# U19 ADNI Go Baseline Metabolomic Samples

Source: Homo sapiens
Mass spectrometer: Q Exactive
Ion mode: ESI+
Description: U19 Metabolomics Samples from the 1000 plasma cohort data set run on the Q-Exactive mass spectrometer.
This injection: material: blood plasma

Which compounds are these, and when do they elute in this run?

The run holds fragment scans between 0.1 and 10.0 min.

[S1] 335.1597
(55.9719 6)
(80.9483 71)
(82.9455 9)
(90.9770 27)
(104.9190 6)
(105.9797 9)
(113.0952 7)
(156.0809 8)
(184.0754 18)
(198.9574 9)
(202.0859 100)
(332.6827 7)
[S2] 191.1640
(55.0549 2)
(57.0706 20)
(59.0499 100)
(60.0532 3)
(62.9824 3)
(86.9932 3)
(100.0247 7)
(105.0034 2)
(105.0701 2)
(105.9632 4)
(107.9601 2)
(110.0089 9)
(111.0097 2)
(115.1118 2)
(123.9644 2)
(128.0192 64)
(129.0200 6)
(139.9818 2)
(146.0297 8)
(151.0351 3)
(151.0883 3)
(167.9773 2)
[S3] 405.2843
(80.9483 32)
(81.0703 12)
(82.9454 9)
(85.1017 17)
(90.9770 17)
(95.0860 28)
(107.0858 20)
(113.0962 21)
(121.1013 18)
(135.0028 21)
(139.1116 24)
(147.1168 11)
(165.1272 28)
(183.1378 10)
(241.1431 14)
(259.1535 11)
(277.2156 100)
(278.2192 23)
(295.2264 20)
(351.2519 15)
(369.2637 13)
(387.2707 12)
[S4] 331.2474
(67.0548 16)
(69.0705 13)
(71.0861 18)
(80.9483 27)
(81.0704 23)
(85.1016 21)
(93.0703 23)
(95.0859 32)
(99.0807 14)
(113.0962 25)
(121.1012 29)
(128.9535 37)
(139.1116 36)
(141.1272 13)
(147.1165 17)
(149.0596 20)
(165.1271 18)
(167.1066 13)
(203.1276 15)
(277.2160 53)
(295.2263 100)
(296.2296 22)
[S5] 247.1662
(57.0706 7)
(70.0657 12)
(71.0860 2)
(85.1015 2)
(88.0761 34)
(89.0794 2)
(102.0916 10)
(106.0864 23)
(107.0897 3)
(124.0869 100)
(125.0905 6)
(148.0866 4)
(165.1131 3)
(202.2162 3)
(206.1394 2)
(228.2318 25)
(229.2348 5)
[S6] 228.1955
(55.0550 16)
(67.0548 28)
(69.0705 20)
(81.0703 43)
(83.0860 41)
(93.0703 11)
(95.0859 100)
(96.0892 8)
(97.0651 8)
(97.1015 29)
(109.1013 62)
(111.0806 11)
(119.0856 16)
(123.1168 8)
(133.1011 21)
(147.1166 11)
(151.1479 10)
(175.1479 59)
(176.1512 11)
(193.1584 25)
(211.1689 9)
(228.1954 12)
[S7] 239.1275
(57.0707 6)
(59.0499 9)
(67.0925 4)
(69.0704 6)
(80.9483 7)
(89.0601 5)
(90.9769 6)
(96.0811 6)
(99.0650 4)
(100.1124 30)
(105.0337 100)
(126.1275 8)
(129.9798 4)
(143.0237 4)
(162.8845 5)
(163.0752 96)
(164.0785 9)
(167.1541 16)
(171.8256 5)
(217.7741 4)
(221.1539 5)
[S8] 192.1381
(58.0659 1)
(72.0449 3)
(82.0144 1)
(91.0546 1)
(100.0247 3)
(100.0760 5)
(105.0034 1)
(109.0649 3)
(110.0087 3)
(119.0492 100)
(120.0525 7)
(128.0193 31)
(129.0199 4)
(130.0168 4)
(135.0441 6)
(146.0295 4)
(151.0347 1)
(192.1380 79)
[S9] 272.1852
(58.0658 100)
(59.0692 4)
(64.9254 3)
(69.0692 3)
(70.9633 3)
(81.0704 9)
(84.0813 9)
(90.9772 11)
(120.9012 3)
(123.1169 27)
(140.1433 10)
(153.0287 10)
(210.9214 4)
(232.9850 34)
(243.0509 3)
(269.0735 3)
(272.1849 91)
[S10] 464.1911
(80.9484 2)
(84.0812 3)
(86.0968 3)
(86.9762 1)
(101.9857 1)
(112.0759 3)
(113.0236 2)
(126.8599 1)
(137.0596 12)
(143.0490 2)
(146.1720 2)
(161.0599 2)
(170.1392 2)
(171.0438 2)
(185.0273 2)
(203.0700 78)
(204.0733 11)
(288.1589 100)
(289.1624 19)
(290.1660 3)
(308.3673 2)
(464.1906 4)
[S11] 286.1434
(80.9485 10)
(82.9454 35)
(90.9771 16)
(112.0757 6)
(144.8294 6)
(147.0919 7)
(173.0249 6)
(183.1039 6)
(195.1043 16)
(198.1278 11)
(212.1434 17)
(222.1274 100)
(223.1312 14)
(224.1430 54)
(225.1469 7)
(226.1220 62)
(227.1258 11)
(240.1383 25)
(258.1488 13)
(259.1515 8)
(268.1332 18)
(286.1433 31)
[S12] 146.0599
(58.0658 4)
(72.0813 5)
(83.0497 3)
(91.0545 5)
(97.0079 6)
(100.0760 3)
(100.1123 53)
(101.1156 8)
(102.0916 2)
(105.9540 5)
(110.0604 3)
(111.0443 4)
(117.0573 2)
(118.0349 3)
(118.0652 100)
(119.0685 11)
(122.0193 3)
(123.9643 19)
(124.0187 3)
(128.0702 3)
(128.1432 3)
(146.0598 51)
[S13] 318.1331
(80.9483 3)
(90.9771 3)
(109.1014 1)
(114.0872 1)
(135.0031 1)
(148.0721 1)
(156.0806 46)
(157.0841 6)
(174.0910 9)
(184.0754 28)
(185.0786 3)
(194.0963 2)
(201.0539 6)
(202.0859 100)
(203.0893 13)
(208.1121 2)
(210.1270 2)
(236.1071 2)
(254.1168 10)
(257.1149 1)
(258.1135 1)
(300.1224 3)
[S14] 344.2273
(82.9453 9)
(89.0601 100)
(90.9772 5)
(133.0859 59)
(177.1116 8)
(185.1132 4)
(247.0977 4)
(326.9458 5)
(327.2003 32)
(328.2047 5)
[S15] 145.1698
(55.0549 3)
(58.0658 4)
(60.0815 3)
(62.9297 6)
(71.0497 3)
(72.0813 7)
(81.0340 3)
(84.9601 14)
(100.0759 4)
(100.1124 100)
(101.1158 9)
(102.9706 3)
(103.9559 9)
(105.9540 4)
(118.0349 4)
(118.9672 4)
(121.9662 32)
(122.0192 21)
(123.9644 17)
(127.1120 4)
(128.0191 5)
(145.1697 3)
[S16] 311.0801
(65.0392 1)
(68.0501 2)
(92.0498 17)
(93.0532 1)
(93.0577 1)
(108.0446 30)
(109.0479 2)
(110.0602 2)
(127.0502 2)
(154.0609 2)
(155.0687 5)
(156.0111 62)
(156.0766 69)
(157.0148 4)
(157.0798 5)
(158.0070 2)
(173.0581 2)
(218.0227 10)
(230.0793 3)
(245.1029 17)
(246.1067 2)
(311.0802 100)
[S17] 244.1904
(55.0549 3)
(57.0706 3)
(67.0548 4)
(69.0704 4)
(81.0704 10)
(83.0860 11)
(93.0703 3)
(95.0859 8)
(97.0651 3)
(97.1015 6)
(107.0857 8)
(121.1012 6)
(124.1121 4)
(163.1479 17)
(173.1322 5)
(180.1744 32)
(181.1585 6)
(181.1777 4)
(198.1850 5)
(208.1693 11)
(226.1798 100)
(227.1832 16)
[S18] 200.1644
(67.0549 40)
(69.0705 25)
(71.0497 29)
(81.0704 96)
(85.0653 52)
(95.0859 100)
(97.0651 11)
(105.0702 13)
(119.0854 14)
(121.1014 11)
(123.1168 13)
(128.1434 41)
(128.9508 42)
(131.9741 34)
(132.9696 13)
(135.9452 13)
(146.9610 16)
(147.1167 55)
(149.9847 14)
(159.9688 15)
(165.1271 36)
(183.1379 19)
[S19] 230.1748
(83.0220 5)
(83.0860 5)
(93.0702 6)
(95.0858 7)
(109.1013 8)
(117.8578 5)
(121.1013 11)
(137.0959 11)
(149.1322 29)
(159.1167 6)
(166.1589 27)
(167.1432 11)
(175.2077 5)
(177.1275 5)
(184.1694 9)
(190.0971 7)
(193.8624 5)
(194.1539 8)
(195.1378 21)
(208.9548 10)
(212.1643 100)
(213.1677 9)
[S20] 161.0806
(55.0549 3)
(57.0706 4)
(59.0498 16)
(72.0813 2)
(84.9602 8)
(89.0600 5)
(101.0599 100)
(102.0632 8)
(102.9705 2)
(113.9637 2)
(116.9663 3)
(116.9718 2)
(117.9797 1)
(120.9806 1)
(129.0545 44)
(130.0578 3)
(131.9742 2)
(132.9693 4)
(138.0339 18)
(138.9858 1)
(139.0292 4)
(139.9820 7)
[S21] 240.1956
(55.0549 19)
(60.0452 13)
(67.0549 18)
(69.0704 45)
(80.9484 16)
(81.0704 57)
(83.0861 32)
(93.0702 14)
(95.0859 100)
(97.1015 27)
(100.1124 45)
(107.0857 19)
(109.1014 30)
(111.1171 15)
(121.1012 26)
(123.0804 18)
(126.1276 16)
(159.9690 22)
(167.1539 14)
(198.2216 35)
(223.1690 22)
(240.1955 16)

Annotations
S1 (335.1597): The ion is C17H23N2O5+. This ion alone may not settle the call. RT 3.75 min.
Peak formulas, by exact mass: 113.0952 C7H13O+; 156.0809 C11H10N+; 184.0754 C12H10NO+; 202.0859 C12H12NO2+
S2 (191.1640): C10H23O3+; most likely C10H22O3 as [M+H]+. No structure assigned. Likely class: Organooxygen compounds. Confidence 0.92. RT 3.60 min.
Peak formulas, by exact mass: 57.0706 C4H9+; 59.0499 C3H7O+
Structure candidates for C10H22O3 [M+H]+, most likely first: 1-(1-butoxypropan-2-yloxy)propan-2-ol, CCCCOCC(C)OCC(C)O 0.27; 2-(2-butoxypropoxy)propan-1-ol, CCCCOC(C)COC(C)CO 0.05; 3-(3-butoxypropoxy)propan-1-ol, CCCCOCCCOCCCO (in silico) 0.03; 1-(2-butoxypropoxy)propan-2-ol, CCCCOC(C)COCC(C)O 0.03; none of these 0.62
S3 (405.2843): C21H41O7+; most likely C21H40O7 as [M+H]+. No structure assigned. Likely class: Fatty Acyls. Confidence 0.95. RT 4.14 min.
Peak formulas, by exact mass: 81.0703 C6H9+; 85.1017 C6H13+; 95.0860 C7H11+; 107.0858 C8H11+; 113.0962 C7H13O+; 121.1013 C9H13+; 139.1116 C9H15O+; 147.1168 C11H15+; 165.1272 C11H17O+; 183.1378 C11H19O2+; 259.1535 C13H23O5+; 277.2156 C18H29O2+; 295.2264 C18H31O3+; 369.2637 C21H37O5+
S4 (331.2474): C18H35O5+; most likely C18H34O5 as [M+H]+. No structure assigned. RT 4.06 min.
Peak formulas, by exact mass: 67.0548 C5H7+; 69.0705 C5H9+; 71.0861 C5H11+; 81.0704 C6H9+; 85.1016 C6H13+; 93.0703 C7H9+; 95.0859 C7H11+; 99.0807 C6H11O+; 113.0962 C7H13O+; 121.1012 C9H13+; 139.1116 C9H15O+; 141.1272 C9H17O+; 147.1165 C11H15+; 149.0596 C9H9O2+; 165.1271 C11H17O+; 167.1066 C10H15O2+; 203.1276 C10H19O4+; 277.2160 C18H29O2+; 295.2263 C18H31O3+
S5 (247.1662): The ion is C12H19N6+. RT 3.74 min.
Peak formulas, by exact mass: 57.0706 C4H9+; 70.0657 C4H8N+; 124.0869 C6H10N3+
S6 (228.1955): The ion is C13H26NO2+. Likely class: Fatty Acyls. Confidence 1.00. RT 4.11 min.
Peak formulas, by exact mass: 55.0550 C4H7+; 67.0548 C5H7+; 69.0705 C5H9+; 81.0703 C6H9+; 83.0860 C6H11+; 93.0703 C7H9+; 95.0859 C7H11+; 97.0651 C6H9O+; 97.1015 C7H13+; 109.1013 C8H13+; 111.0806 C7H11O+; 119.0856 C9H11+; 123.1168 C9H15+; 133.1011 C10H13+; 147.1166 C11H15+; 151.1479 C11H19+; 175.1479 C13H19+; 193.1584 C13H21O+; 211.1689 C13H23O2+; 228.1954 C13H26NO2+ (precursor)
S7 (239.1275): C13H19O4+; most likely C13H18O4 as [M+H]+. No structure assigned. Likely class: Benzene and substituted derivatives. Confidence 0.95. RT 3.80 min.
Peak formulas, by exact mass: 57.0707 C4H9+; 59.0499 C3H7O+; 69.0704 C5H9+; 89.0601 C4H9O2+; 105.0337 C7H5O+; 163.0752 C10H11O2+
Structure candidates for C13H18O4 [M+H]+, most likely first: 1-(1-hydroxypropan-2-yloxy)propan-2-yl benzoate, CC(CO)OCC(C)OC(=O)c1ccccc1 0.05; 3-(3-hydroxypropoxy)propyl benzoate, O=C(OCCCOCCCO)c1ccccc1 0.04; 1-(2-hydroxypropoxy)propan-2-yl benzoate, CC(O)COCC(C)OC(=O)c1ccccc1 0.03; none of these 0.88
S8 (192.1381): The ion is C12H18NO+. Likely class: Benzene and substituted derivatives. RT 3.94 min.
Peak formulas, by exact mass: 100.0760 C5H10NO+; 119.0492 C8H7O+; 192.1380 C12H18NO+ (precursor)
S9 (272.1852): C14H26NO4+; most likely C14H25NO4 as [M+H]+. No structure assigned. Confidence 0.98. RT 2.21 min.
Peak formulas, by exact mass: 58.0658 C3H8N+; 81.0704 C6H9+; 84.0813 C5H10N+; 123.1169 C9H15+; 140.1433 C9H18N+; 272.1849 C14H26NO4+ (precursor)
Structure candidates for C14H25NO4 [M+H]+, most likely first: CC1(C)CC(OC(=O)CCCC(=O)O)CC(C)(C)N1 0.40; COC(=O)CCC(=O)OC1CC(C)(C)NC(C)(C)C1 0.32; CC(CC(=O)OC1CC(C)(C)NC(C)(C)C1)C(=O)O 0.08; none of these 0.20
S10 (464.1911): C23H30NO9+; most likely C23H29NO9 as [M+H]+. No structure assigned. Likely class: Organooxygen compounds. Confidence 0.97. RT 3.32 min.
Peak formulas, by exact mass: 137.0596 C8H9O2+; 203.0700 C12H11O3+; 288.1589 C17H22NO3+; 464.1906 C23H30NO9+ (precursor)
Structure candidates for C23H29NO9 [M+H]+, most likely first: COc1cc(C=CC=CC(=O)N2CCCCC2)ccc1OC1OC(C(=O)O)C(O)C(O)C1O (in silico) 0.21; COc1ccc(C=CC=CC(=O)N2CCCCC2)cc1OC1OC(C(=O)O)C(O)C(O)C1O (in silico) 0.03; none of these 0.76
S11 (286.1434): C17H20NO3+; most likely C17H19NO3 as [M+H]+. No structure assigned. Likely class: Indoles and derivatives. Confidence 0.88. RT 3.72 min.
Peak formulas, by exact mass: 112.0757 C6H10NO+; 195.1043 C14H13N+•; 198.1278 C14H16N+; 212.1434 C15H18N+; 222.1274 C16H16N+; 224.1430 C16H18N+; 226.1220 C15H16NO+; 240.1383 C16H18NO+; 258.1488 C16H20NO2+; 268.1332 C17H18NO2+; 286.1433 C17H20NO3+ (precursor)
S12 (146.0599): The ion is C9H8NO+. RT 2.88 min.
Peak formulas, by exact mass: 91.0545 C7H7+; 118.0652 C8H8N+; 146.0598 C9H8NO+ (precursor)
S13 (318.1331): C17H20NO5+; most likely C17H19NO5 as [M+H]+. No structure assigned. Likely class: Indoles and derivatives. Confidence 0.99. RT 3.74 min.
Peak formulas, by exact mass: 156.0806 C11H10N+; 174.0910 C11H12NO+; 184.0754 C12H10NO+; 201.0539 C12H9O3+; 202.0859 C12H12NO2+; 254.1168 C16H16NO2+
Structure candidates for C17H19NO5 [M+H]+, most likely first: CCC1(CC(=O)O)OCCc2c1[nH]c1c(CC(=O)O)cccc21 (in silico) 0.13; none of these 0.87
S14 (344.2273): Best structure, with high confidence: heptaethylene glycol, OCCOCCOCCOCCOCCOCCOCCO (C14H30O8, [M+NH4]+). Likely class: Organooxygen compounds. RT 2.18 min.
Peak formulas, by exact mass: 89.0601 C4H9O2+ from *CCOCCO; 133.0859 C6H13O3+ from *CCOCCOCCO; 177.1116 C8H17O4+ from *CCOCCOCCOCCO
Structure candidates for C14H30O8 [M+NH4]+, most likely first: heptaethylene glycol, OCCOCCOCCOCCOCCOCCOCCO 0.94; none of these 0.06
S15 (145.1698): C8H21N2+; most likely C8H20N2 as [M+H]+. No structure assigned. Likely class: Organonitrogen compounds. Confidence 0.91. RT 2.50 min.
Peak formulas, by exact mass: 58.0658 C3H8N+; 72.0813 C4H10N+; 100.1124 C6H14N+; 145.1697 C8H21N2+ (precursor)
Structure candidates for C8H20N2 [M+H]+, most likely first: N,N'-diethylbutane-1,4-diamine, CCNCCCCNCC 0.27; none of these 0.73
S16 (311.0801): Sulfadimethoxine, C12H14N4O4S, [M+H]+, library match (level 2). SMILES COc1nc(NS(=O)(=O)c2ccc(N)cc2)cc(OC)n1 Alternative with the same formula: Sulfadoxine (COc1ncnc(NS(=O)(=O)c2ccc(N)cc2)c1OC). RT 3.36 min.
Peak formulas, by exact mass: 65.0392 C5H5+; 92.0498 C6H6N+; 108.0446 C6H6NO+; 110.0602 C6H8NO+; 127.0502 C5H7N2O2+; 154.0609 C6H8N3O2+; 156.0111 C6H6NO2S+; 156.0766 C6H10N3O2+; 218.0227 C6H8N3O4S+; 245.1029 C12H13N4O2+; 311.0802 C12H15N4O4S+ (precursor)
S17 (244.1904): C13H26NO3+; most likely C13H25NO3 as [M+H]+. No structure assigned. Likely class: Fatty Acyls. Confidence 0.98. RT 3.79 min.
Peak formulas, by exact mass: 81.0704 C6H9+; 83.0860 C6H11+; 95.0859 C7H11+; 97.1015 C7H13+; 107.0857 C8H11+; 121.1012 C9H13+; 163.1479 C12H19+; 173.1322 C13H17+; 180.1744 C12H22N+; 181.1585 C12H21O+; 198.1850 C12H24NO+; 208.1693 C13H22NO+; 226.1798 C13H24NO2+
Structure candidates for C13H25NO3 [M+H]+, most likely first: 13-amino-13-oxotridecanoic acid, NC(=O)CCCCCCCCCCCC(=O)O (in silico) 0.21; none of these 0.79
S18 (200.1644): The ion is C11H22NO2+. RT 3.42 min.
Peak formulas, by exact mass: 67.0549 C5H7+; 69.0705 C5H9+; 71.0497 C4H7O+; 81.0704 C6H9+; 85.0653 C5H9O+; 95.0859 C7H11+; 97.0651 C6H9O+; 105.0702 C8H9+; 119.0854 C9H11+; 121.1014 C9H13+; 123.1168 C9H15+; 147.1167 C11H15+; 165.1271 C11H17O+; 183.1379 C11H19O2+
S19 (230.1748): C12H24NO3+; most likely C12H23NO3 as [M+H]+. No structure assigned. Likely class: Fatty Acyls. Confidence 0.94. RT 3.53 min.
Peak formulas, by exact mass: 83.0860 C6H11+; 93.0702 C7H9+; 95.0858 C7H11+; 109.1013 C8H13+; 121.1013 C9H13+; 137.0959 C9H13O+; 149.1322 C11H17+; 159.1167 C12H15+; 166.1589 C11H20N+; 167.1432 C11H19O+; 177.1275 C12H17O+; 184.1694 C11H22NO+; 194.1539 C12H20NO+; 195.1378 C12H19O2+; 212.1643 C12H22NO2+
Structure candidates for C12H23NO3 [M+H]+, most likely first: 12-amino-12-oxododecanoic acid, NC(=O)CCCCCCCCCCC(=O)O (in silico) 0.21; none of these 0.79
S20 (161.0806): C7H13O4+; most likely C7H12O4 as [M+H]+. No structure assigned. Confidence 0.99. RT 2.70 min.
Peak formulas, by exact mass: 57.0706 C4H9+; 59.0498 C3H7O+; 89.0600 C4H9O2+; 101.0599 C5H9O2+; 129.0545 C6H9O3+
Structure candidates for C7H12O4 [M+H]+, most likely first: Dimethyl glutarate, COC(=O)CCCC(=O)OC 0.37; Methyl hexanedioate, COC(=O)CCCCC(=O)O 0.04; dimethyl 2-methylbutanedioate, COC(=O)CC(C)C(=O)OC 0.03; none of these 0.56
S21 (240.1956): The ion is C14H26NO2+. RT 4.23 min.
Peak formulas, by exact mass: 55.0549 C4H7+; 67.0549 C5H7+; 69.0704 C5H9+; 81.0704 C6H9+; 83.0861 C6H11+; 93.0702 C7H9+; 95.0859 C7H11+; 97.1015 C7H13+; 107.0857 C8H11+; 109.1014 C8H13+; 111.1171 C8H15+; 121.1012 C9H13+; 123.0804 C8H11O+; 223.1690 C14H23O2+; 240.1955 C14H26NO2+ (precursor)
